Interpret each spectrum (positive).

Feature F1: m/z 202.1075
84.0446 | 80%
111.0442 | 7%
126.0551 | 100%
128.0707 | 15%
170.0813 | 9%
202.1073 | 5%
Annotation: The ion is C9H16NO4+. Estimated probability 1.00. RT = 122 s.
Annotated peaks: 202.1073 = precursor | 170.0813 = C8H12NO3+ | 128.0707 = C6H10NO2+ | 126.0551 = C6H8NO2+ | 111.0442 = C6H7O2+ | 84.0446 = C4H6NO+

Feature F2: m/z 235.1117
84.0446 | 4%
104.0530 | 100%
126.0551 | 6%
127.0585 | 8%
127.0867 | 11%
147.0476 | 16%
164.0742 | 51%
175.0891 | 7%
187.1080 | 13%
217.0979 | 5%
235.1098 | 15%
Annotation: Likely formula C9H18N2O3S ([M+H]+, ion C9H19N2O3S+). Likely class: Carboxylic acids and derivatives. Estimated probability 0.96. RT = 123 s.
Annotated peaks: 235.1098 = precursor | 187.1080 = C8H15N2O3+ | 164.0742 = C6H14NO2S+ | 147.0476 = C6H11O2S+ | 127.0867 = C6H11N2O+ | 127.0585 = C7H11S+ | 126.0551 = C6H8NO2+ | 104.0530 = C4H10NS+ | 84.0446 = C4H6NO+
Candidates for C9H18N2O3S [M+H]+, with the chance of each: 0.12 COC(=O)C(CCSC)NC(=O)C(C)N (in silico) | 0.88 not listed

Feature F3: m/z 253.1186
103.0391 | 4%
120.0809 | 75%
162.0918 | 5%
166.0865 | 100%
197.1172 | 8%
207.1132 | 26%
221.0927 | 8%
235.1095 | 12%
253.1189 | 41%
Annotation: C12H16N2O4, [M+H]+: Ser-phe or an isomer (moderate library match). NC(CO)C(=O)NC(Cc1ccccc1)C(=O)O. (Organic acids and derivatives > Carboxylic acids and derivatives). RT = 124 s.
Annotated peaks: 253.1189 = precursor | 207.1132 = C11H15N2O2+ | 166.0865 = C9H12NO2+ | 162.0918 = C10H12NO+ | 120.0809 = C8H10N+

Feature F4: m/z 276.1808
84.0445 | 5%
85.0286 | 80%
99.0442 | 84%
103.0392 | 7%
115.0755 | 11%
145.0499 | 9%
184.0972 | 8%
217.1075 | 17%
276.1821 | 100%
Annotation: Level 3: CAR 6:0;O | C13H25NO5 | [M+H]+. RT = 126 s.
Annotated peaks: 276.1821 = precursor | 217.1075 = C10H17O5+ | 145.0499 = C6H9O4+ | 115.0755 = C6H11O2+ | 103.0392 = C4H7O3+ | 99.0442 = C5H7O2+ | 85.0286 = C4H5O2+ | 84.0445 = C4H6NO+

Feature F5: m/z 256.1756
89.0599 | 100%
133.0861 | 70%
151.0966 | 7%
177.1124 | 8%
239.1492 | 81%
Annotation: Best structure, with high confidence: pentaethylene glycol, OCCOCCOCCOCCOCCO (C10H22O6, [M+NH4]+). Likely class: Organooxygen compounds. Estimated probability 0.91. RT = 126 s.
Annotated peaks: 239.1492 = C10H23O6+ | 177.1124 = C8H17O4+ (*CCOCCOCCOCCO) | 151.0966 = C6H15O4+ (*OCCOCCOCCO) | 89.0599 = C4H9O2+ (*CCOCCO)
Candidates for C10H22O6 [M+NH4]+, with the chance of each: 0.91 pentaethylene glycol, OCCOCCOCCOCCOCCO | 0.09 not listed

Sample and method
Species: Pseudo-nitzschia cuspidata
Acquired on: Q Exactive
Treatment: jasmonic acid
Method: Q Exactive
Dataset: 220420 PcuspJA EnvMetabOrbi
Repository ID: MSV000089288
